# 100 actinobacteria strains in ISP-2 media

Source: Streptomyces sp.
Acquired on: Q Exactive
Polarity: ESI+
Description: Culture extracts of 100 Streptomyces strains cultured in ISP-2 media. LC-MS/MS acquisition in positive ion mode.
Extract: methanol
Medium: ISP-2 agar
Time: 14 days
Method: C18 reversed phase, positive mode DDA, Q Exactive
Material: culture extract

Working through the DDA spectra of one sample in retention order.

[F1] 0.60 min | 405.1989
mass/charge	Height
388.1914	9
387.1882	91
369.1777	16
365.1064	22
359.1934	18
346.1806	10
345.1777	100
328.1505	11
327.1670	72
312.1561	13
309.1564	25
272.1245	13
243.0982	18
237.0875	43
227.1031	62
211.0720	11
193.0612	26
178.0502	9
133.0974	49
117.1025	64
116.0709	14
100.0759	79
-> Ion C16H29N4O8+, likely [M+H]+ of C16H28N4O8; structure open. (p = 0.99).
Structure candidates for C16H28N4O8 [M+H]+, most likely first: CC(=O)NCCCNC(=O)CC(O)(CC(=O)NCCCN(O)C(C)=O)C(=O)O (47%) | none of these (53%)
Assigned peaks: 387.1882: C16H27N4O7+ | 369.1777: C16H25N4O6+ | 359.1934: C15H27N4O6+ | 345.1777: C14H25N4O6+ | 328.1505: C14H22N3O6+ | 327.1670: C14H23N4O5+ | 312.1561: C14H22N3O5+ | 309.1564: C14H21N4O4+ | 272.1245: C11H18N3O5+ | 243.0982: C10H15N2O5+ | 227.1031: C10H15N2O4+ | 211.0720: C9H11N2O4+ | 193.0612: C9H9N2O3+ | 178.0502: C9H8NO3+ | 133.0974: C5H13N2O2+ | 117.1025: C5H13N2O+ | 116.0709: C5H10NO2+ | 100.0759: C5H10NO+

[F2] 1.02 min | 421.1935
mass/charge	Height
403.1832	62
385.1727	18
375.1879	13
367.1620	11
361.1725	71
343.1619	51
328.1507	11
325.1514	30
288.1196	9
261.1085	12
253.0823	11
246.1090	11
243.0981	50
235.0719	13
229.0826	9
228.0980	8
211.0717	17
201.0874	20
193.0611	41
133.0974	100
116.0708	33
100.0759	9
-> C16H28N4O9, [M+H]+: Schizokinen or an isomer (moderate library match). CC(=O)N(O)CCCNC(=O)CC(O)(CC(=O)NCCCN(O)C(C)=O)C(=O)O.
Assigned peaks: 403.1832: C16H27N4O8+ | 361.1725: C14H25N4O7+ | 343.1619: C14H23N4O6+ | 328.1507: C14H22N3O6+ | 325.1514: C14H21N4O5+ | 261.1085: C10H17N2O6+ | 246.1090: C9H16N3O5+ | 243.0981: C10H15N2O5+ | 229.0826: C9H13N2O5+ | 228.0980: C9H14N3O4+ | 211.0717: C9H11N2O4+ | 201.0874: C8H13N2O4+ | 193.0611: C9H9N2O3+ | 133.0974: C5H13N2O2+ | 116.0708: C5H10NO2+ | 100.0759: C5H10NO+

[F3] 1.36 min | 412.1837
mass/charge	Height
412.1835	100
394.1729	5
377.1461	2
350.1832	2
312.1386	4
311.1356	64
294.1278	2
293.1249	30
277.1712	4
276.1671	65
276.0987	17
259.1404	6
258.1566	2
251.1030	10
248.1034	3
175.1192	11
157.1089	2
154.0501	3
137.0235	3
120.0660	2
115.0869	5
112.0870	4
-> Ion C17H26N5O7+, likely [M+H]+ of C17H25N5O7; structure open. Likely class: Carboxylic acids and derivatives. (p = 1.00).
Structure candidates for C17H25N5O7 [M+H]+, most likely first: Benarthin, CC(O)C(NC(=O)C(CCCNC(=N)N)NC(=O)c1cccc(O)c1O)C(=O)O (47%) | none of these (53%)
Assigned peaks: 412.1835: C17H26N5O7+ precursor | 394.1729: C17H24N5O6+ | 311.1356: C13H19N4O5+ | 293.1249: C13H17N4O4+ | 276.1671: C10H22N5O4+ | 276.0987: C13H14N3O4+ | 259.1404: C10H19N4O4+ | 251.1030: C12H15N2O4+ | 248.1034: C12H14N3O3+ | 175.1192: C6H15N4O2+ | 154.0501: C7H8NO3+ | 137.0235: C7H5O3+ | 115.0869: C5H11N2O+ | 112.0870: C5H10N3+

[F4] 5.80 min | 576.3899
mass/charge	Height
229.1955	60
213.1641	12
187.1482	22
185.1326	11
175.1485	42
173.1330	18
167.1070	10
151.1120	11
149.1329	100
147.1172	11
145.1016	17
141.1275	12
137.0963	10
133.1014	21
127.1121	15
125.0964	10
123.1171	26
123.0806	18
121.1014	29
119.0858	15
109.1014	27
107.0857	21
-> Composition C33H54NO7+; not identified further. (p = 0.90).
Assigned peaks: 229.1955: C17H25+ | 213.1641: C16H21+ | 187.1482: C14H19+ | 185.1326: C14H17+ | 175.1485: C13H19+ | 173.1330: C13H17+ | 167.1070: C10H15O2+ | 151.1120: C10H15O+ | 149.1329: C11H17+ | 147.1172: C11H15+ | 145.1016: C11H13+ | 141.1275: C9H17O+ | 137.0963: C9H13O+ | 133.1014: C10H13+ | 127.1121: C8H15O+ | 125.0964: C8H13O+ | 123.1171: C9H15+ | 121.1014: C9H13+ | 119.0858: C9H11+ | 109.1014: C8H13+ | 107.0857: C8H11+

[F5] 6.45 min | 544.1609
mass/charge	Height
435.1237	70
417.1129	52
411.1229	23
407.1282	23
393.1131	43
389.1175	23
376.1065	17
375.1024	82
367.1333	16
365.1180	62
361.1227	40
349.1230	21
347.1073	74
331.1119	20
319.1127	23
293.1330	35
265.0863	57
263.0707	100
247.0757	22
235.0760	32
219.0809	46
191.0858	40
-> Ion C30H26NO9+, likely [M+NH4]+ of C30H22O9; structure open. (p = 0.98).
Assigned peaks: 435.1237: C28H19O5+ | 417.1129: C28H17O4+ | 411.1229: C26H19O5+ | 407.1282: C27H19O4+ | 393.1131: C26H17O4+ | 389.1175: C27H17O3+ | 375.1024: C26H15O3+ | 367.1333: C25H19O3+ | 365.1180: C25H17O3+ | 361.1227: C26H17O2+ | 349.1230: C25H17O2+ | 347.1073: C25H15O2+ | 331.1119: C25H15O+ | 319.1127: C24H15O+ | 293.1330: C23H17+ | 265.0863: C17H13O3+ | 263.0707: C17H11O3+ | 247.0757: C17H11O2+ | 235.0760: C16H11O2+ | 219.0809: C16H11O+ | 191.0858: C15H11+

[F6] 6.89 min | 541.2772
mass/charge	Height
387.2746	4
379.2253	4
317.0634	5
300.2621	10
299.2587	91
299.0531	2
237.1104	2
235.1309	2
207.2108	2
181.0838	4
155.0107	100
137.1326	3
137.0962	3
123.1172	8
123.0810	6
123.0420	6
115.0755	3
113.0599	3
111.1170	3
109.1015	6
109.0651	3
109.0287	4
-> Composition C24H46O11P+; not identified further. Another ion of the same compound would help confirm this. (p = 0.96).
Assigned peaks: 387.2746: C21H39O6+ | 317.0634: C9H18O10P+ | 299.2587: C18H35O3+ | 155.0107: C3H8O5P+ | 123.1172: C9H15+ | 109.1015: C8H13+

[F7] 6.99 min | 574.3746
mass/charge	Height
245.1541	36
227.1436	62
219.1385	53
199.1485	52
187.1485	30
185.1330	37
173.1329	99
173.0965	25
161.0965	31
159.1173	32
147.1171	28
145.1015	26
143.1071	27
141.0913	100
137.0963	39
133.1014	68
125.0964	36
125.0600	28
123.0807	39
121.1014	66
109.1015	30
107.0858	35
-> Ion C33H52NO7+, likely [M+NH4]+ of C33H48O7; structure open. (p = 0.97).
Structure candidates for C33H48O7 [M+NH4]+, most likely first: Kazusamycin, CCC(C=CC1OC(=O)C=CC1C)=CC(C)CC=CC(C)=CC(CO)C(=O)C(C)C(O)C(C)CC(C)=CC(=O)O (10%) | globostellatic acid C, COC(C=CC(C)=CC=CC(C)=C1C(=O)CC2C1(C)CCC1C2(C)CCC(OC(C)=O)C1(C)C(=O)O)C(C)(C)O (4%) | none of these (86%)
Assigned peaks: 245.1541: C16H21O2+ | 227.1436: C16H19O+ | 219.1385: C14H19O2+ | 199.1485: C15H19+ | 187.1485: C14H19+ | 185.1330: C14H17+ | 173.1329: C13H17+ | 173.0965: C12H13O+ | 161.0965: C11H13O+ | 159.1173: C12H15+ | 147.1171: C11H15+ | 145.1015: C11H13+ | 143.1071: C8H15O2+ | 141.0913: C8H13O2+ | 137.0963: C9H13O+ | 133.1014: C10H13+ | 125.0964: C8H13O+ | 125.0600: C7H9O2+ | 121.1014: C9H13+ | 109.1015: C8H13+ | 107.0858: C8H11+

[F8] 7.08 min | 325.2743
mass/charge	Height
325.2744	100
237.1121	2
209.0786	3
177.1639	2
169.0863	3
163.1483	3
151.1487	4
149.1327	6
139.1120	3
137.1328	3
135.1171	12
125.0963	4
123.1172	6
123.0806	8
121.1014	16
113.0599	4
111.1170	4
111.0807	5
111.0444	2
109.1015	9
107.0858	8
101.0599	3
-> Composition C20H37O3+; not identified further. (p = 0.98).
Assigned peaks: 325.2744: C20H37O3+ precursor | 177.1639: C13H21+ | 169.0863: C9H13O3+ | 163.1483: C12H19+ | 151.1487: C11H19+ | 149.1327: C11H17+ | 139.1120: C9H15O+ | 137.1328: C10H17+ | 135.1171: C10H15+ | 125.0963: C8H13O+ | 123.1172: C9H15+ | 121.1014: C9H13+ | 113.0599: C6H9O2+ | 111.1170: C8H15+ | 111.0807: C7H11O+ | 111.0444: C6H7O2+ | 109.1015: C8H13+ | 107.0858: C8H11+ | 101.0599: C5H9O2+

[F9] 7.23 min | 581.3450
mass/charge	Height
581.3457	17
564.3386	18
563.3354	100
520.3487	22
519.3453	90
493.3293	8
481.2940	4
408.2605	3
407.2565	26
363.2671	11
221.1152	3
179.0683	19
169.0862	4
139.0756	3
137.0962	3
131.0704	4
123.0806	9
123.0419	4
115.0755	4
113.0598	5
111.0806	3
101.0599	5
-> Ion C33H50NaO7+, likely [M+Na]+ of C33H50O7; structure open. (p = 0.99).
Assigned peaks: 581.3457: C33H50NaO7+ precursor | 563.3354: C33H48NaO6+ | 519.3453: C32H48NaO4+ | 179.0683: C8H12NaO3+ | 131.0704: C6H11O3+ | 115.0755: C6H11O2+ | 113.0598: C6H9O2+ | 101.0599: C5H9O2+

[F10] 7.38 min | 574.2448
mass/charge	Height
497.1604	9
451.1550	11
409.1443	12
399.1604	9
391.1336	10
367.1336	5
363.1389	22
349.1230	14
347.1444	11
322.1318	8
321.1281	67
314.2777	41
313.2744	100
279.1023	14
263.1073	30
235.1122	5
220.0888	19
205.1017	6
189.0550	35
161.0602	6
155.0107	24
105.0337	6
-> Unassigned.

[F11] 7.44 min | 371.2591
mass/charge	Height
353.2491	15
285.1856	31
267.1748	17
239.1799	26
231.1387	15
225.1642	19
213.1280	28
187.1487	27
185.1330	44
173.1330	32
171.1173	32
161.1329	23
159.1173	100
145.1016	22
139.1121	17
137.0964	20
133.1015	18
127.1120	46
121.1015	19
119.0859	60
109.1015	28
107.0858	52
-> Composition C24H35O3+; not identified further. (p = 0.99).
Assigned peaks: 353.2491: C24H33O2+ | 285.1856: C19H25O2+ | 267.1748: C19H23O+ | 239.1799: C18H23+ | 231.1387: C15H19O2+ | 225.1642: C17H21+ | 213.1280: C15H17O+ | 187.1487: C14H19+ | 185.1330: C14H17+ | 173.1330: C13H17+ | 171.1173: C13H15+ | 161.1329: C12H17+ | 159.1173: C12H15+ | 145.1016: C11H13+ | 139.1121: C9H15O+ | 137.0964: C9H13O+ | 133.1015: C10H13+ | 127.1120: C8H15O+ | 121.1015: C9H13+ | 119.0859: C9H11+ | 109.1015: C8H13+ | 107.0858: C8H11+

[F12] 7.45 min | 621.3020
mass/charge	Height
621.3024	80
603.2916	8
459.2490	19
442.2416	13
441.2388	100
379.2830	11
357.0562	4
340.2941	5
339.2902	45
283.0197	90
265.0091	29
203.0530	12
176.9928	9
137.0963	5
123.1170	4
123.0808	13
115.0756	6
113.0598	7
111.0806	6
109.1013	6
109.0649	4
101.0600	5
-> Ion C27H51NaO12P+, likely [M+Na]+ of C27H51O12P; structure open. (p = 0.95).
Assigned peaks: 621.3024: C27H51NaO12P+ precursor | 603.2916: C27H49NaO11P+ | 459.2490: C21H41NaO7P+ | 441.2388: C21H39NaO6P+ | 339.2902: C21H39O3+ | 283.0197: C6H13NaO9P+ | 265.0091: C6H11NaO8P+ | 203.0530: C6H12NaO6+ | 176.9928: C3H7NaO5P+ | 137.0963: C9H13O+ | 115.0756: C6H11O2+ | 113.0598: C6H9O2+ | 111.0806: C7H11O+ | 109.1013: C8H13+ | 101.0600: C5H9O2+

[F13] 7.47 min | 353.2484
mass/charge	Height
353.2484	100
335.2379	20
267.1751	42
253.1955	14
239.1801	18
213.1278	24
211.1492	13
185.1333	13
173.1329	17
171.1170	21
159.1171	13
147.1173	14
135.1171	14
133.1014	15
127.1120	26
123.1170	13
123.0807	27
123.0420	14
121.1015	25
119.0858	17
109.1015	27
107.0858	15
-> Composition C24H33O2+; not identified further. (p = 1.00) Co-elutes with F11, which gives this ion as a fragment: possibly formed in the source.
Assigned peaks: 353.2484: C24H33O2+ precursor | 335.2379: C24H31O+ | 267.1751: C19H23O+ | 253.1955: C19H25+ | 239.1801: C18H23+ | 213.1278: C15H17O+ | 211.1492: C16H19+ | 185.1333: C14H17+ | 173.1329: C13H17+ | 171.1170: C13H15+ | 159.1171: C12H15+ | 147.1173: C11H15+ | 135.1171: C10H15+ | 133.1014: C10H13+ | 127.1120: C8H15O+ | 123.1170: C9H15+ | 121.1015: C9H13+ | 119.0858: C9H11+ | 109.1015: C8H13+ | 107.0858: C8H11+

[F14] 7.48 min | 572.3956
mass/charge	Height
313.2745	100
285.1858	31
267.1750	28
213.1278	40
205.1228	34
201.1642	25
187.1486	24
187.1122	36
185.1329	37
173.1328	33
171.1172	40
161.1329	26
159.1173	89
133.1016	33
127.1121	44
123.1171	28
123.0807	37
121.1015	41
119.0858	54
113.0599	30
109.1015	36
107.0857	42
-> Composition C34H54NO6+; not identified further. (p = 1.00).
Assigned peaks: 313.2745: C19H37O3+ | 285.1858: C19H25O2+ | 267.1750: C19H23O+ | 213.1278: C15H17O+ | 205.1228: C13H17O2+ | 201.1642: C15H21+ | 187.1486: C14H19+ | 187.1122: C13H15O+ | 185.1329: C14H17+ | 173.1328: C13H17+ | 171.1172: C13H15+ | 161.1329: C12H17+ | 159.1173: C12H15+ | 133.1016: C10H13+ | 127.1121: C8H15O+ | 123.1171: C9H15+ | 121.1015: C9H13+ | 119.0858: C9H11+ | 113.0599: C6H9O2+ | 109.1015: C8H13+ | 107.0857: C8H11+

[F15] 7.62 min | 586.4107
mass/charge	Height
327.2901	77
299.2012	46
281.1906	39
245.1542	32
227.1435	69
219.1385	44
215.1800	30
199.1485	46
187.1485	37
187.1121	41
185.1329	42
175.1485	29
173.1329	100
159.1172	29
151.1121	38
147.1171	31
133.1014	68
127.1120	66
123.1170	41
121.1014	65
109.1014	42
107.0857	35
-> Composition C35H56NO6+; not identified further. (p = 0.98).
Assigned peaks: 327.2901: C20H39O3+ | 299.2012: C20H27O2+ | 281.1906: C20H25O+ | 245.1542: C16H21O2+ | 227.1435: C16H19O+ | 219.1385: C14H19O2+ | 215.1800: C16H23+ | 199.1485: C15H19+ | 187.1485: C14H19+ | 187.1121: C13H15O+ | 185.1329: C14H17+ | 175.1485: C13H19+ | 173.1329: C13H17+ | 159.1172: C12H15+ | 151.1121: C10H15O+ | 147.1171: C11H15+ | 133.1014: C10H13+ | 127.1120: C8H15O+ | 123.1170: C9H15+ | 121.1014: C9H13+ | 109.1014: C8H13+ | 107.0857: C8H11+

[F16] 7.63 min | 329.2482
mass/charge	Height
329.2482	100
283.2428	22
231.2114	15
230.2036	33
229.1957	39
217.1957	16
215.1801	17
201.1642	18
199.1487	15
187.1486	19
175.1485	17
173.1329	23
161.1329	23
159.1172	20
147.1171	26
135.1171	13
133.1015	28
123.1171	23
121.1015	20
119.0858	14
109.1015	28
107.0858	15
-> Composition C22H33O2+; not identified further. (p = 1.00).
Assigned peaks: 329.2482: C22H33O2+ precursor | 283.2428: C21H31+ | 231.2114: C17H27+ | 230.2036: C17H26+• | 229.1957: C17H25+ | 217.1957: C16H25+ | 215.1801: C16H23+ | 201.1642: C15H21+ | 199.1487: C15H19+ | 187.1486: C14H19+ | 175.1485: C13H19+ | 173.1329: C13H17+ | 161.1329: C12H17+ | 159.1172: C12H15+ | 147.1171: C11H15+ | 135.1171: C10H15+ | 133.1015: C10H13+ | 123.1171: C9H15+ | 121.1015: C9H13+ | 119.0858: C9H11+ | 109.1015: C8H13+ | 107.0858: C8H11+

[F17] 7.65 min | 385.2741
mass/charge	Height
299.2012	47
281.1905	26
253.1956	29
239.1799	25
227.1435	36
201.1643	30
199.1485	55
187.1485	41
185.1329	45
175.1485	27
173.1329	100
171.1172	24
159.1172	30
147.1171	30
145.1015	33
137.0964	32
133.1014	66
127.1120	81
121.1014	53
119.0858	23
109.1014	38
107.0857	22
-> Composition C25H37O3+; not identified further. (p = 1.00).
Assigned peaks: 299.2012: C20H27O2+ | 281.1905: C20H25O+ | 253.1956: C19H25+ | 239.1799: C18H23+ | 227.1435: C16H19O+ | 201.1643: C15H21+ | 199.1485: C15H19+ | 187.1485: C14H19+ | 185.1329: C14H17+ | 175.1485: C13H19+ | 173.1329: C13H17+ | 171.1172: C13H15+ | 159.1172: C12H15+ | 147.1171: C11H15+ | 145.1015: C11H13+ | 137.0964: C9H13O+ | 133.1014: C10H13+ | 127.1120: C8H15O+ | 121.1014: C9H13+ | 119.0858: C9H11+ | 109.1014: C8H13+ | 107.0857: C8H11+

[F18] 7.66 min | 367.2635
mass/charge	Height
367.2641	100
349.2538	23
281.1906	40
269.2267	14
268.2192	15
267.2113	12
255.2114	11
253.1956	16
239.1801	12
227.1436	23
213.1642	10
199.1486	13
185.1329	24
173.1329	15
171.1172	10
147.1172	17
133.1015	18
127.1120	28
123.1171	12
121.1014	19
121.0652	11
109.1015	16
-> Composition C25H35O2+; not identified further. (p = 1.00).
Assigned peaks: 367.2641: C25H35O2+ precursor | 349.2538: C25H33O+ | 281.1906: C20H25O+ | 269.2267: C20H29+ | 268.2192: C20H28+• | 267.2113: C20H27+ | 255.2114: C19H27+ | 253.1956: C19H25+ | 239.1801: C18H23+ | 227.1436: C16H19O+ | 213.1642: C16H21+ | 199.1486: C15H19+ | 185.1329: C14H17+ | 173.1329: C13H17+ | 171.1172: C13H15+ | 147.1172: C11H15+ | 133.1015: C10H13+ | 127.1120: C8H15O+ | 123.1171: C9H15+ | 121.1014: C9H13+ | 121.0652: C8H9O+ | 109.1015: C8H13+

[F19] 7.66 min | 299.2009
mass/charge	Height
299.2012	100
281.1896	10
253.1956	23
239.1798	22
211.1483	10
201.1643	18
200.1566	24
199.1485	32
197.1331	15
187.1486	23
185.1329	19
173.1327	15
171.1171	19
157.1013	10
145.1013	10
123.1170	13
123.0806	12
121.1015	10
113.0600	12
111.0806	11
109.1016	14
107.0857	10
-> Composition C20H27O2+; not identified further. (p = 1.00) May be an in-source fragment of F15.
Assigned peaks: 299.2012: C20H27O2+ precursor | 281.1896: C20H25O+ | 253.1956: C19H25+ | 239.1798: C18H23+ | 211.1483: C16H19+ | 201.1643: C15H21+ | 200.1566: C15H20+• | 199.1485: C15H19+ | 197.1331: C15H17+ | 187.1486: C14H19+ | 185.1329: C14H17+ | 173.1327: C13H17+ | 171.1171: C13H15+ | 157.1013: C12H13+ | 145.1013: C11H13+ | 123.1170: C9H15+ | 121.1015: C9H13+ | 113.0600: C6H9O2+ | 111.0806: C7H11O+ | 109.1016: C8H13+ | 107.0857: C8H11+

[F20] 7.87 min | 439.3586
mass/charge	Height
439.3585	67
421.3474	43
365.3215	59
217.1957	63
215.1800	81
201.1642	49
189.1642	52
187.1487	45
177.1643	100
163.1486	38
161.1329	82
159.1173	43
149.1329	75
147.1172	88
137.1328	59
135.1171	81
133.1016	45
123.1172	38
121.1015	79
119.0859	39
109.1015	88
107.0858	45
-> Formula only (level 4): ion C30H47O2+; adduct uncertain.
Assigned peaks: 439.3585: C30H47O2+ precursor | 421.3474: C30H45O+ | 365.3215: C27H41+ | 217.1957: C16H25+ | 215.1800: C16H23+ | 201.1642: C15H21+ | 189.1642: C14H21+ | 187.1487: C14H19+ | 177.1643: C13H21+ | 163.1486: C12H19+ | 161.1329: C12H17+ | 159.1173: C12H15+ | 149.1329: C11H17+ | 147.1172: C11H15+ | 137.1328: C10H17+ | 135.1171: C10H15+ | 133.1016: C10H13+ | 123.1172: C9H15+ | 121.1015: C9H13+ | 119.0859: C9H11+ | 109.1015: C8H13+ | 107.0858: C8H11+
